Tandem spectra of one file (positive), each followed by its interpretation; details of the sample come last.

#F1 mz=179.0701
strong (>30%): 73.0286 119.0491 [C8H7O+ (C2H4O2 lost)] 147.0440 [C9H7O2+ coumaroyl acylium] 161.0597 [C10H9O2+ (H2O lost)] 179.0703 [precursor]
medium (5-30%): 55.0183 [C3H3O+] 56.9652 89.0597 91.0542 [C7H7+ benzyl/tropylium] 105.0699 [C8H9+ (C2H2O3 lost)] 133.0648 [C9H9O+ (CH2O2 lost)] 151.0751 [C9H11O2+ (CO lost)]
weak (<5%): 136.0517 148.0475
ID: Coniferyl aldehyde, C10H10O3, [M+H]+, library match (level 2). SMILES COc1cc(C=CC=O)ccc1O. Elutes at 2.3 min.

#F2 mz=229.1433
strong (>30%): 67.0545 [C5H7+] 109.1012 [C8H13+] 173.1172 [C9H17O3+ (C3H4O lost)] 229.1433 [precursor]
medium (5-30%): 57.0339 [C3H5O+] 81.0699 [C6H9+] 95.0856 [C7H11+] 119.0854 [C9H11+] 155.1067 [C9H15O2+ (C3H6O2 lost)]
weak (<5%): 83.0856 [C6H11+] 103.0389 [C4H7O3+] 137.0961 [C9H13O+ (C3H8O3 lost)]
ID: C12H21O4+; most likely C12H20O4 as [M+H]+. No structure assigned. Confidence 0.96. Elutes at 2.4 min.

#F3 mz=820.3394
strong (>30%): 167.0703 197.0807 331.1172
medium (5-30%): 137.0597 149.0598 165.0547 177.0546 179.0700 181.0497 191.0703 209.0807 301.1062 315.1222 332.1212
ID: No confident match or formula. Elutes at 2.4 min.

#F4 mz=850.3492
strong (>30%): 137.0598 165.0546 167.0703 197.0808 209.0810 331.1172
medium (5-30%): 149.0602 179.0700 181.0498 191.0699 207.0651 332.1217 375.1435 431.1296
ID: No confident match or formula. Elutes at 2.4 min.

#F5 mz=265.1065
strong (>30%): 131.0855 [C10H11+] 159.0804 [C11H11O+] 187.0753 [C12H11O2+ (C2H6O3 lost)] 219.1016 [C13H15O3+ (CH2O2 lost)] 247.0963 [C14H15O4+ (H2O lost)] 265.1064 [precursor]
medium (5-30%): 109.1013 [C8H13+] 129.0698 [C10H9+] 141.0698 [C11H9+] 144.0569 [C10H8O+•] 173.0598 [C11H9O2+ (C3H8O3 lost)] 173.1171 204.0783 [C12H12O3+•] 229.1436
ID: Composition C14H17O5+; not identified further. Confidence 0.93. Elutes at 2.4 min.

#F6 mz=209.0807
strong (>30%): 106.0413 [C7H6O+•] 121.0647 [C8H9O+ (C3H4O3 lost)] 149.0597 [C9H9O2+ (C2H4O2 lost)] 177.0546 [C10H9O3+ (CH4O lost)]
medium (5-30%): 84.9598 91.0542 [C7H7+] 93.0335 [C6H5O+] 93.0699 [C7H9+] 95.0491 [C6H7O+] 103.0542 [C8H7+] 125.0597 [C7H9O2+ (C4H4O2 lost)] 153.0909 [C9H13O2+ (C2O2 lost)] 181.0858 [C10H13O3+ (CO lost)] 209.0811 [precursor]
ID: Composition C11H13O4+; not identified further. Confidence 1.00. Possibly an in-source product of F3. Elutes at 2.4 min.

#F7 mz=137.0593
strong (>30%): 137.0596 [precursor]
medium (5-30%): 81.0699 [C6H9+ (C2O2 lost)] 91.0542 [C7H7+ (CH2O2 lost)] 122.0362 [C7H6O2+•] 128.9508
weak (<5%): 55.9348 67.0546 [C5H7+ (C3H2O2 lost)] 79.0543 [C6H7+ (C2H2O2 lost)] 94.0412 [C6H6O+•] 95.0491 [C6H7O+ (C2H2O lost)] 95.0856 109.0647 [C7H9O+ (CO lost)] 110.0599 121.0648
ID: Composition C8H9O2+; not identified further. Confidence 0.98. Elutes at 2.4 min.

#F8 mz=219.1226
strong (>30%): 55.0547 [C4H7+] 59.0495 [C3H7O+] 73.0650 [C4H9O+] 87.0441 [C4H7O2+] 101.0597 [C5H9O2+] 115.0753 [C6H11O2+] 200.1278
medium (5-30%): 83.0492 [C5H7O+] 119.0703 [C5H11O3+] 131.0857 159.0805 177.0905 189.0909 201.0908
ID: C10H19O5+; most likely C10H18O5 as [M+H]+. No structure assigned. Confidence 0.96. Elutes at 2.4 min.
Candidates for C10H18O5 [M+H]+, with the chance of each: 3-(3-hydroxypentanoyloxy)pentanoic acid, CCC(O)CC(=O)OC(CC)CC(=O)O (0.08) | methyl 3-(3-hydroxybutanoyloxy)pentanoate, CCC(CC(=O)OC)OC(=O)CC(C)O (0.07) | 3-(3-hydroxyhexanoyloxy)butanoic acid, CCCC(O)CC(=O)OC(C)CC(=O)O (0.06) | something else (0.79)

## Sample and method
Source given for the study: environmental samples
MS platform: Q Exactive
Preparation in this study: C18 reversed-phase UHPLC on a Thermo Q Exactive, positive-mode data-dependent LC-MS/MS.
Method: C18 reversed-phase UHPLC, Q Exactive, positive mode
Study: EMP 500 Metabolomics
